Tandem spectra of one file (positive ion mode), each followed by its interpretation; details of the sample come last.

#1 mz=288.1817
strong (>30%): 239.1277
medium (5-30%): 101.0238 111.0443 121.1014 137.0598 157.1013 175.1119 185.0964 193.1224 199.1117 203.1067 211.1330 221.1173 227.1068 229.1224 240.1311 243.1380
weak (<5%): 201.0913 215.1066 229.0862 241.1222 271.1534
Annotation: Ion C14H26NO5+, likely [M+NH4]+ of C14H22O5; structure open. Estimated probability 0.96. RT 6.9 min.

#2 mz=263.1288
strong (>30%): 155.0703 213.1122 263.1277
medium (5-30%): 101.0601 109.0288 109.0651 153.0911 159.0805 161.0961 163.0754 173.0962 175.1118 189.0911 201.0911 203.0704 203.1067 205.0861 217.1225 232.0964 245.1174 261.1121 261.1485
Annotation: The ion is C15H19O4+. Estimated probability 1.00. RT 6.7 min.

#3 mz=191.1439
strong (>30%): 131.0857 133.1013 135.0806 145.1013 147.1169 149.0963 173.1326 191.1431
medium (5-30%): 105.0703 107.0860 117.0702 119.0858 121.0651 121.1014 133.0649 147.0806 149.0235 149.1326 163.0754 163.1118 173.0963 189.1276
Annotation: The ion is C13H19O+. Estimated probability 1.00. RT 6.8 min.

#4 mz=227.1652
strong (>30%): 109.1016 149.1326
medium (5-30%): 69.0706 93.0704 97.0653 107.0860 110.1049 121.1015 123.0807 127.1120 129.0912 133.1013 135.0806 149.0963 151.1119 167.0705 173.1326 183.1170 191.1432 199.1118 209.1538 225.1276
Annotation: The ion is C13H23O3+. Estimated probability 1.00. RT 6.7 min.

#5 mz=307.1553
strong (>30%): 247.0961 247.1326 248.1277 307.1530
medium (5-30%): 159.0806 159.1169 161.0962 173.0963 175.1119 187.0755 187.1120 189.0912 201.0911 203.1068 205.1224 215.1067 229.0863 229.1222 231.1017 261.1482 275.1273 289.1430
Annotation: Ion C17H23O5+, likely [M+H]+ of C17H22O5; structure open. Estimated probability 0.91. RT 6.9 min.

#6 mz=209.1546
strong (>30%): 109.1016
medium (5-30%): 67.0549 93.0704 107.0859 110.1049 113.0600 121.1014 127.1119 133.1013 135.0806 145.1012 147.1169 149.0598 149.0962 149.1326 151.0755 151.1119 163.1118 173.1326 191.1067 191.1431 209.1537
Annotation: The ion is C13H21O2+. Estimated probability 1.00. RT 6.7 min.

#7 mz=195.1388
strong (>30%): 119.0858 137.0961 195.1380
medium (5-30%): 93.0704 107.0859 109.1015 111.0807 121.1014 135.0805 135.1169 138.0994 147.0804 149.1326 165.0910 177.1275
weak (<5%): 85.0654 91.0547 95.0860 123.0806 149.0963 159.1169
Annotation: Peaks explained: 137.0961 C9H13O+, 119.0858 C9H11+. The ion is C12H19O2+. Estimated probability 1.00. RT 6.9 min.

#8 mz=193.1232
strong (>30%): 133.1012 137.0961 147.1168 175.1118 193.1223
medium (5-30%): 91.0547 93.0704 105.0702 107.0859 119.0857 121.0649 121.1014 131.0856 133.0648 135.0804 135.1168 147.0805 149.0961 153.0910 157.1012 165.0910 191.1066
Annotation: The ion is C12H17O2+. Estimated probability 0.99. RT 6.8 min.

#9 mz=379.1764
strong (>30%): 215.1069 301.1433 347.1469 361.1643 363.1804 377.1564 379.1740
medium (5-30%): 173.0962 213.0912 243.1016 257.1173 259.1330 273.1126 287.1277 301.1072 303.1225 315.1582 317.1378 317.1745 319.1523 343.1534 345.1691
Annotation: The ion is C20H27O7+. Estimated probability 1.00. RT 6.8 min.

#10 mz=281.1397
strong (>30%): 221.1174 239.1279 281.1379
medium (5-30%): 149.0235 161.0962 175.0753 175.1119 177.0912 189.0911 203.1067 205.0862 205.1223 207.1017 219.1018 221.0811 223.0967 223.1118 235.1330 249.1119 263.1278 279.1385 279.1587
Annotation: Ion C15H21O5+, likely [M+H]+ of C15H20O5; structure open. Estimated probability 0.90. RT 7.0 min.

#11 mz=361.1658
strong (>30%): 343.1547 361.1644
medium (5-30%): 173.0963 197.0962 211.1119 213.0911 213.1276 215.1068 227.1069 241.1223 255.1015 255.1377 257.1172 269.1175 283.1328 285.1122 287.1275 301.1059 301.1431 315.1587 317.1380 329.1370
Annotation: The ion is C20H25O6+. Estimated probability 1.00. RT 6.7 min.

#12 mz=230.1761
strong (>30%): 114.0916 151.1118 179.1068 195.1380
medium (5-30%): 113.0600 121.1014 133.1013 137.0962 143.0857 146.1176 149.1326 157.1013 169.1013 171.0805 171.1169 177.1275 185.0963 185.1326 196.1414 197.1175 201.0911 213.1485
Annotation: Assigned ions: 195.1380 C12H19O2+, 177.1275 C12H17O+, 151.1118 C10H15O+, 137.0962 C9H13O+, 133.1013 C10H13+, 113.0600 C6H9O2+. The ion is C12H24NO3+. Estimated probability 1.00. RT 6.8 min.

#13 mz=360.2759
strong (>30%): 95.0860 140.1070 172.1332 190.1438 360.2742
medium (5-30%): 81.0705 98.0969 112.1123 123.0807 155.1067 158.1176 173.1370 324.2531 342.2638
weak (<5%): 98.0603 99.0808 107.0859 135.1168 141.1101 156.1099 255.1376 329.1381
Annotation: Main product ions: 190.1438 C9H20NO3+, 172.1332 C9H18NO2+, 155.1067 C9H15O2+, 140.1070 C8H14NO+, 123.0807 C8H11O+, 95.0860 C7H11+. Ion C19H38NO5+, likely [M+H]+ of C19H37NO5; structure open. Estimated probability 0.96. RT 6.8 min.

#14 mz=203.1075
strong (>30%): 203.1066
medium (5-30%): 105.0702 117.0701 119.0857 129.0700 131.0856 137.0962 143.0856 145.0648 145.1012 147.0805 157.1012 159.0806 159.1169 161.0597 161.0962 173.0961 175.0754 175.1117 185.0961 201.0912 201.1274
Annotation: The ion is C13H15O2+. Estimated probability 1.00. RT 6.9 min.

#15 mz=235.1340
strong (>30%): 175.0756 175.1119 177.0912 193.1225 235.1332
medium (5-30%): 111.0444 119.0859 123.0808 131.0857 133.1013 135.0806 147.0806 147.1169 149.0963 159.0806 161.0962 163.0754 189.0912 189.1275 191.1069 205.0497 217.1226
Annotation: Main product ions: 177.0912 C11H13O2+, 175.1119 C12H15O+, 175.0756 C11H11O2+. The ion is C14H19O3+. Estimated probability 0.99. RT 6.7 min.

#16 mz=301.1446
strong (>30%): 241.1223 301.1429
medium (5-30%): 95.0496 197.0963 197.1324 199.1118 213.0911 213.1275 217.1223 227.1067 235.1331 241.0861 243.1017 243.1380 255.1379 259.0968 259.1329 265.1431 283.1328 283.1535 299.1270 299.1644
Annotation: The ion is C18H21O4+. Estimated probability 0.99. RT 6.9 min.

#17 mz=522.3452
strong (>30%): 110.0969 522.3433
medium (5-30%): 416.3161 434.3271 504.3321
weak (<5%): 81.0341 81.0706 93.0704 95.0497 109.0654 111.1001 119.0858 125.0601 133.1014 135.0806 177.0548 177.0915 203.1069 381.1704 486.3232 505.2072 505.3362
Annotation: The ion is C29H48NO7+. Estimated probability 0.99. RT 7.0 min.

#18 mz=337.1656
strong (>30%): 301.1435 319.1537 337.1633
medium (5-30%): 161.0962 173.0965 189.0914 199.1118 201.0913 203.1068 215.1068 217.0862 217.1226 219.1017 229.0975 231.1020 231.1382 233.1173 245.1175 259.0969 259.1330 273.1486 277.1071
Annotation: Ion C18H25O6+, likely [M+H]+ of C18H24O6; structure open. Estimated probability 0.92. RT 7.0 min.
Possible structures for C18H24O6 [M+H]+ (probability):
CCCC1C2=C(CCC3=C(CC1CC)C(=O)OC3O)C(O)OC2=O, p=0.04
CC(O)C1OC(=O)CC2C3(C)CCCC4(C)C(=O)OC(C43)C3OC132 (in silico), p=0.04
COC1OC(=O)C=C2C3(C)CCCC(C)(C(C)=O)C3C(O)C3OC213, p=0.03
CCC1CC2=C(CCC3=C(C(=O)OC3O)C1CC(C)O)COC2=O (in silico), p=0.03
not listed, p=0.86

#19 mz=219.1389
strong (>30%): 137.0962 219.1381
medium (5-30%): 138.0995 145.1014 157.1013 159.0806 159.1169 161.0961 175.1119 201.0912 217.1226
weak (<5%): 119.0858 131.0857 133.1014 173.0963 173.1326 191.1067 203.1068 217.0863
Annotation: The ion is C14H19O2+. Estimated probability 1.00. RT 6.9 min.

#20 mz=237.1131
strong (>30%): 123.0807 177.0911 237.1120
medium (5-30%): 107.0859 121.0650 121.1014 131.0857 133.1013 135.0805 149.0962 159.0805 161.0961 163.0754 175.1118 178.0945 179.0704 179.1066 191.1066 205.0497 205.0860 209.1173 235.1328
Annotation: The ion is C13H17O4+. Estimated probability 1.00. RT 6.7 min.

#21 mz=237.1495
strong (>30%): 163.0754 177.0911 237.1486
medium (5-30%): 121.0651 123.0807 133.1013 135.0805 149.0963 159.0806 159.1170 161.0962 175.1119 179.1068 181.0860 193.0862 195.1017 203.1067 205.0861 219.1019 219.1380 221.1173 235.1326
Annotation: Fragments: 221.1173 C13H17O3+, 177.0911 C11H13O2+, 163.0754 C10H11O2+. The ion is C14H21O3+. Estimated probability 1.00. RT 6.7 min.

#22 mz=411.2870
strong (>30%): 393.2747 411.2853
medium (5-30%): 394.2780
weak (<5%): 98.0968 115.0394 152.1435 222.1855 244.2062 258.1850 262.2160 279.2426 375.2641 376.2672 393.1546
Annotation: Ion C22H39N2O5+, likely [M+H]+ of C22H38N2O5; structure open. Estimated probability 0.94. RT 6.7 min.

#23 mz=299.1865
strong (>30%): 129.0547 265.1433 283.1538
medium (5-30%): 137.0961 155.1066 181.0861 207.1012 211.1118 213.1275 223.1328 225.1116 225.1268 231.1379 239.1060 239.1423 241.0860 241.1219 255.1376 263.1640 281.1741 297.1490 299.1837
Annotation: Ion C16H27O5+, likely [M+H]+ of C16H26O5; structure open. Estimated probability 0.78. RT 6.7 min.

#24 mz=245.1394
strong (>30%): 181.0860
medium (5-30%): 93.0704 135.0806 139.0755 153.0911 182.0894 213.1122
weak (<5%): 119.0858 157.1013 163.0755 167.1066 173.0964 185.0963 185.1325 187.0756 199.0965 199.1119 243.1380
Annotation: Fragments: 181.0860 C10H13O3+, 153.0911 C9H13O2+, 135.0806 C9H11O+. Ion C12H21O5+, likely [M+H]+ of C12H20O5; structure open. Estimated probability 0.95. RT 6.9 min.

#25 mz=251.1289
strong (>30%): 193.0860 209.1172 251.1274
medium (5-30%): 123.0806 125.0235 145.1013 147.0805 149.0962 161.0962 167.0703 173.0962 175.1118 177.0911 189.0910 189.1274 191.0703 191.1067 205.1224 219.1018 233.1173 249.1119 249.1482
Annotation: Ion C14H19O4+, likely [M+H]+ of C14H18O4; structure open. Estimated probability 0.88. RT 6.9 min.

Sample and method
Listed for the study as a whole: Synechococcus, environmental samples
MS platform: Q Exactive HF-X
Preparation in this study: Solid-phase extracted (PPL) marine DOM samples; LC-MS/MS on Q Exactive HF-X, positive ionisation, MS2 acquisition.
Method: positive mode, MS2, Q Exactive HF-X
Title: DOM Interlab-LCMS 2021 - lab 18
Accession: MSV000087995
